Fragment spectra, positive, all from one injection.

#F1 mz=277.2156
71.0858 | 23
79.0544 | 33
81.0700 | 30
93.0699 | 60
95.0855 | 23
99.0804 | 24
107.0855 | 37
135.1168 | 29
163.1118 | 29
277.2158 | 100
The ion is C18H29O2+. Estimated probability 1.00. RT 661 s.
Peak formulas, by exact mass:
  71.0858 = C5H11+
  79.0544 = C6H7+
  81.0700 = C6H9+
  93.0699 = C7H9+
  95.0855 = C7H11+
  99.0804 = C6H11O+
  107.0855 = C8H11+
  135.1168 = C10H15+
  163.1118 = C11H15O+
  277.2158 = C18H29O2+ precursor

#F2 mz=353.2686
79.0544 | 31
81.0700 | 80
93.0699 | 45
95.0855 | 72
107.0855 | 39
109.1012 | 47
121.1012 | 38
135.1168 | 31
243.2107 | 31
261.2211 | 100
The ion is C21H37O4+. Estimated probability 1.00. RT 665 s.
Peak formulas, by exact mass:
  79.0544 = C6H7+
  81.0700 = C6H9+
  93.0699 = C7H9+
  95.0855 = C7H11+
  107.0855 = C8H11+
  109.1012 = C8H13+
  121.1012 = C9H13+
  135.1168 = C10H15+
  243.2107 = C18H27+
  261.2211 = C18H29O+

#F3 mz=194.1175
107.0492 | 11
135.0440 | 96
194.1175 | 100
The ion is C11H16NO2+. Estimated probability 0.99. RT 649 s.
Peak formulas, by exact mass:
  107.0492 = C7H7O+
  135.0440 = C8H7O2+
  194.1175 = C11H16NO2+ precursor

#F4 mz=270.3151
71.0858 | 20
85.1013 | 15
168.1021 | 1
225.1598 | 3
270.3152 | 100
The ion is C18H40N+. Class: Organonitrogen compounds. Estimated probability 1.00. RT 672 s.
Peak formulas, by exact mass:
  71.0858 = C5H11+
  85.1013 = C6H13+
  270.3152 = C18H40N+ precursor

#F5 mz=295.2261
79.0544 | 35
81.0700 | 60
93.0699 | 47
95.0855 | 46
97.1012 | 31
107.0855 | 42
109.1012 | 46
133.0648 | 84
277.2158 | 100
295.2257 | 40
Likely formula C18H30O3 ([M+H]+, ion C18H31O3+). Estimated probability 0.90. RT 671 s.
Peak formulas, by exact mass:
  79.0544 = C6H7+
  81.0700 = C6H9+
  93.0699 = C7H9+
  95.0855 = C7H11+
  97.1012 = C7H13+
  107.0855 = C8H11+
  109.1012 = C8H13+
  133.0648 = C9H9O+
  277.2158 = C18H29O2+
  295.2257 = C18H31O3+ precursor

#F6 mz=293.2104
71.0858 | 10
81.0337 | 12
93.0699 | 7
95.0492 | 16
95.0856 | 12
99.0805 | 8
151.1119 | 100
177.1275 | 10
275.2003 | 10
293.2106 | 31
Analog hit: FA 18:3;O | [M+H]+ | delta -2.0157 | -H2. (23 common, 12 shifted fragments) Formula C18H28O3, [M+H]+. Treat the relationship as a lead only. RT 662 s.
Peak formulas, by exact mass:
  71.0858 = C5H11+
  81.0337 = C5H5O+
  93.0699 = C7H9+
  95.0492 = C6H7O+
  95.0856 = C7H11+
  99.0805 = C6H11O+
  151.1119 = C10H15O+
  177.1275 = C12H17O+
  275.2003 = C18H27O2+
  293.2106 = C18H29O3+ precursor

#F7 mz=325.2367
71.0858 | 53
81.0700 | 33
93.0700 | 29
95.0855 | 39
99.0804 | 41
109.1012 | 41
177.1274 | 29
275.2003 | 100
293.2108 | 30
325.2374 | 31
The ion is C19H33O4+. Estimated probability 0.97. RT 663 s.
Peak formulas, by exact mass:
  71.0858 = C5H11+
  81.0700 = C6H9+
  93.0700 = C7H9+
  95.0855 = C7H11+
  99.0804 = C6H11O+
  109.1012 = C8H13+
  177.1274 = C12H17O+
  275.2003 = C18H27O2+
  293.2108 = C18H29O3+
  325.2374 = C19H33O4+ precursor

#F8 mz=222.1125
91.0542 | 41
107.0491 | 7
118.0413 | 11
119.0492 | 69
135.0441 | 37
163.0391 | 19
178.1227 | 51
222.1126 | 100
The ion is C12H16NO3+. Estimated probability 1.00. RT 655 s.
Peak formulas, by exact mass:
  91.0542 = C7H7+
  107.0491 = C7H7O+
  118.0413 = C8H6O+•
  119.0492 = C8H7O+
  135.0441 = C8H7O2+
  163.0391 = C9H7O3+
  178.1227 = C11H16NO+
  222.1126 = C12H16NO3+ precursor

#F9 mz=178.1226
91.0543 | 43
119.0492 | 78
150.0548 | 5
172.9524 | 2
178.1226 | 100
The ion is C11H16NO+. Estimated probability 1.00. RT 656 s.
Peak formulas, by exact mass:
  91.0543 = C7H7+
  119.0492 = C8H7O+
  178.1226 = C11H16NO+ precursor
Structure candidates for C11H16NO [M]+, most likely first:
  [(E)-2-(4-hydroxyphenyl)ethenyl]-trimethylazanium, C[N+](C)(C)C=Cc1ccc(O)cc1: 0.12
  trimethyl(phenacyl)azanium, C[N+](C)(C)CC(=O)c1ccccc1: 0.10
  trimethyl-(4-methylbenzoyl)azanium, Cc1ccc(C(=O)[N+](C)(C)C)cc1: 0.06
  (2-formylphenyl)methyl-trimethylazanium, C[N+](C)(C)Cc1ccccc1C=O: 0.05
  not listed: 0.67

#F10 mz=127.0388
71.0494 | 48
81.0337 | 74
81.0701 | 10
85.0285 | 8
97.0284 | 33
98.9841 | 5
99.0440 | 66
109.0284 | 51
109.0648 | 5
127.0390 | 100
The ion is C6H7O3+. Estimated probability 1.00. RT 659 s.
Peak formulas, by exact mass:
  71.0494 = C4H7O+
  81.0337 = C5H5O+
  85.0285 = C4H5O2+
  97.0284 = C5H5O2+
  99.0440 = C5H7O2+
  109.0284 = C6H5O2+
  127.0390 = C6H7O3+ precursor

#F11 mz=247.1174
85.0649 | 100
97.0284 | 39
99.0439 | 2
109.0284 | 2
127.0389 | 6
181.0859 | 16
The ion is C11H19O6+. Estimated probability 0.99. RT 657 s.
Peak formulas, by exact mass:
  85.0649 = C5H9O+
  97.0284 = C5H5O2+
  127.0389 = C6H7O3+
  181.0859 = C10H13O3+

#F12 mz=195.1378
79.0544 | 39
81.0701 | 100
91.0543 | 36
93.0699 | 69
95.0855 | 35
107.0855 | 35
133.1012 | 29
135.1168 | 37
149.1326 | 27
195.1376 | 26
The ion is C12H19O2+. Possibly formed in the source. Estimated probability 1.00. RT 670 s.
Peak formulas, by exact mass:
  79.0544 = C6H7+
  81.0701 = C6H9+
  91.0543 = C7H7+
  93.0699 = C7H9+
  95.0855 = C7H11+
  107.0855 = C8H11+
  133.1012 = C10H13+
  135.1168 = C10H15+
  149.1326 = C11H17+
  195.1376 = C12H19O2+ precursor

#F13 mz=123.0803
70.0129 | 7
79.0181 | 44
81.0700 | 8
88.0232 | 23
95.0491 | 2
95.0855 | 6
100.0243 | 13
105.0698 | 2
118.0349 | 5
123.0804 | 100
Likely formula C8H10O ([M+H]+, ion C8H11O+). Estimated probability 0.99. RT 657 s.
Peak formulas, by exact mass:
  79.0181 = C5H3O+
  81.0700 = C6H9+
  95.0491 = C6H7O+
  95.0855 = C7H11+
  123.0804 = C8H11O+ precursor
Structure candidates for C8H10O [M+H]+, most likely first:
  4-Ethylphenol, CCc1ccc(O)cc1: 0.13
  1-Phenylethanol, CC(O)c1ccccc1: 0.05
  2-Methylbenzyl alcohol, Cc1ccccc1CO: 0.04
  2,6-Xylenol, Cc1cccc(C)c1O: 0.03
  not listed: 0.75

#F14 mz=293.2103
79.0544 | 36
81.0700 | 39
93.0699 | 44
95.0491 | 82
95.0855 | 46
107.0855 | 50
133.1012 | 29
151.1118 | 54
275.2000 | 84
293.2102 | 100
The ion is C18H29O3+. Estimated probability 1.00. RT 653 s.
Peak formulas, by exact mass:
  79.0544 = C6H7+
  81.0700 = C6H9+
  93.0699 = C7H9+
  95.0491 = C6H7O+
  95.0855 = C7H11+
  107.0855 = C8H11+
  133.1012 = C10H13+
  151.1118 = C10H15O+
  275.2000 = C18H27O2+
  293.2102 = C18H29O3+ precursor

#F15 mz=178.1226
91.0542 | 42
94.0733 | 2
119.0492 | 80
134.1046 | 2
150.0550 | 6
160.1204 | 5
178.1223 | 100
The ion is C11H16NO+. Estimated probability 1.00. RT 668 s.
Peak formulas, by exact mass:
  91.0542 = C7H7+
  119.0492 = C8H7O+
  178.1223 = C11H16NO+ precursor
Structure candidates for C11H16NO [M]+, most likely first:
  [(E)-2-(4-hydroxyphenyl)ethenyl]-trimethylazanium, C[N+](C)(C)C=Cc1ccc(O)cc1: 0.12
  trimethyl(phenacyl)azanium, C[N+](C)(C)CC(=O)c1ccccc1: 0.10
  trimethyl-(4-methylbenzoyl)azanium, Cc1ccc(C(=O)[N+](C)(C)C)cc1: 0.06
  (2-formylphenyl)methyl-trimethylazanium, C[N+](C)(C)Cc1ccccc1C=O: 0.05
  not listed: 0.67

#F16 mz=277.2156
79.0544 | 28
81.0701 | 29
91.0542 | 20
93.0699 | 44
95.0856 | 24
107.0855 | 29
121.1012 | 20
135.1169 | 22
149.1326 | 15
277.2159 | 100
The ion is C18H29O2+. Estimated probability 1.00. RT 670 s.
Peak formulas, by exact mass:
  79.0544 = C6H7+
  81.0701 = C6H9+
  91.0542 = C7H7+
  93.0699 = C7H9+
  95.0856 = C7H11+
  107.0855 = C8H11+
  121.1012 = C9H13+
  135.1169 = C10H15+
  149.1326 = C11H17+
  277.2159 = C18H29O2+ precursor

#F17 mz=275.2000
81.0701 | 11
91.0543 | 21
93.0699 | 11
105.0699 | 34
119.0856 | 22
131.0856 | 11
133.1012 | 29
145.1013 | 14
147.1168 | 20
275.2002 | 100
The ion is C18H27O2+. Class: Fatty Acyls. Estimated probability 1.00. RT 663 s.
Peak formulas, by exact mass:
  81.0701 = C6H9+
  91.0543 = C7H7+
  93.0699 = C7H9+
  105.0699 = C8H9+
  119.0856 = C9H11+
  131.0856 = C10H11+
  133.1012 = C10H13+
  145.1013 = C11H13+
  147.1168 = C11H15+
  275.2002 = C18H27O2+ precursor

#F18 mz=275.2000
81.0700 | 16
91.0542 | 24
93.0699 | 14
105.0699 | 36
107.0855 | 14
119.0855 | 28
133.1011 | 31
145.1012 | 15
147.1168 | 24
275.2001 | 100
The ion is C18H27O2+. Possibly formed in the source. Estimated probability 1.00. RT 652 s.
Peak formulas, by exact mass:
  81.0700 = C6H9+
  91.0542 = C7H7+
  93.0699 = C7H9+
  105.0699 = C8H9+
  107.0855 = C8H11+
  119.0855 = C9H11+
  133.1011 = C10H13+
  145.1012 = C11H13+
  147.1168 = C11H15+
  275.2001 = C18H27O2+ precursor

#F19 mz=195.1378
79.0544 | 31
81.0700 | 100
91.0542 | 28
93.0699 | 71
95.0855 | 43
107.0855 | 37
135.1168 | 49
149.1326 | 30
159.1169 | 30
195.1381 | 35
The ion is C12H19O2+. Possibly formed in the source. Estimated probability 1.00. RT 661 s.
Peak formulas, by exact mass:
  79.0544 = C6H7+
  81.0700 = C6H9+
  91.0542 = C7H7+
  93.0699 = C7H9+
  95.0855 = C7H11+
  107.0855 = C8H11+
  135.1168 = C10H15+
  149.1326 = C11H17+
  159.1169 = C12H15+
  195.1381 = C12H19O2+ precursor

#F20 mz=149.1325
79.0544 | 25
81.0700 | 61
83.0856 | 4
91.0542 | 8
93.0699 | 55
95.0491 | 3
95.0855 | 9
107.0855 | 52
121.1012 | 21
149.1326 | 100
The ion is C11H17+. Estimated probability 1.00. RT 669 s.
Peak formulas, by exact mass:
  79.0544 = C6H7+
  81.0700 = C6H9+
  83.0856 = C6H11+
  91.0542 = C7H7+
  93.0699 = C7H9+
  95.0855 = C7H11+
  107.0855 = C8H11+
  121.1012 = C9H13+
  149.1326 = C11H17+ precursor

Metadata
Organism: Solanum lycopersicum
MS platform: Q Exactive
Study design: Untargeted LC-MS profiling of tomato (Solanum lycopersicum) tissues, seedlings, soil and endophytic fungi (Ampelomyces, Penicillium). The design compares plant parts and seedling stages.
Run details: material: Seedling; method: Scherzo column, positive ESI, Q Exactive; extract: methanol-water (1:1); time: 3 days post planting
Data set: Tomato Endophyte Positive Mode
